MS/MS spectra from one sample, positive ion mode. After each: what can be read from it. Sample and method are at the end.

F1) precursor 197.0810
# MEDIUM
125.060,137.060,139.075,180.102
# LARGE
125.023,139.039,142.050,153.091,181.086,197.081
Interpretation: Assigned ions: 153.091 C9H13O2+, 139.039 C7H7O3+, 125.023 C6H5O3+. Composition C10H13O4+; not identified further. Retention 11.3 min.

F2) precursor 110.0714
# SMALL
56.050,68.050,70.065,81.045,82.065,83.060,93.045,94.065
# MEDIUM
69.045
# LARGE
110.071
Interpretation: Composition C5H8N3+; not identified further. Retention 11.3 min.

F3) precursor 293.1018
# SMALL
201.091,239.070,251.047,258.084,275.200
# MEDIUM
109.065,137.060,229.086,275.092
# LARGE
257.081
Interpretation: Fragment formulas: 275.092 C15H15O5+, 257.081 C15H13O4+, 229.086 C14H13O3+. Level 3: C15H16O6 | [M+H]+ | Altenuene or isomer | COc1cc(O)c2c(c1)C1=CC(O)C(O)CC1(C)OC2=O. Belongs to Organoheterocyclic compounds / Benzopyrans. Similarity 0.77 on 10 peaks. Retention 11.3 min.

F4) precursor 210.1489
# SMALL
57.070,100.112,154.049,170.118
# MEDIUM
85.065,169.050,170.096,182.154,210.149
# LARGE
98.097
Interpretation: Assigned ions: 182.154 C11H20NO+, 170.118 C9H16NO2+, 100.112 C6H14N+, 98.097 C6H12N+, 85.065 C5H9O+, 57.070 C4H9+. Composition C12H20NO2+; not identified further. May be an in-source fragment. Retention 11.3 min.

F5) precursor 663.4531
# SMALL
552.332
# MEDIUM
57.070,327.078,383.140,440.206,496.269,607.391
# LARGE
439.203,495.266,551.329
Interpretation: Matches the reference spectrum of Tris(2,4-di-tert-butylphenyl)phosphate. Formula C42H63O4P, ion [M+H]+, structure CC(C)(C)c1ccc(OP(=O)(Oc2ccc(C(C)(C)C)cc2C(C)(C)C)Oc2ccc(C(C)(C)C)cc2C(C)(C)C)c(C(C)(C)C)c1. (Organic acids and derivatives / Organic phosphoric acids and derivatives). Retention 11.3 min.

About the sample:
Organism or sample type: Alternaria
Mass spectrometer: Q Exactive
Preparation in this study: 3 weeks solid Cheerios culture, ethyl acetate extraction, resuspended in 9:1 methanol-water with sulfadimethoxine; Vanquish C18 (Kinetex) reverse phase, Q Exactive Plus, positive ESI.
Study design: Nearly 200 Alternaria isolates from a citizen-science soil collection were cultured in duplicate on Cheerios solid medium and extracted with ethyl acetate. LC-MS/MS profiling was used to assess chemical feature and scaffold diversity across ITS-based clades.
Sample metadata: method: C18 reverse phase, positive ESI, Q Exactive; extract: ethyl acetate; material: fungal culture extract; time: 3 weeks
Project: Chemical and Genetic Fungal Diversity
Tags: LCMS, ALTERNARIA
MassIVE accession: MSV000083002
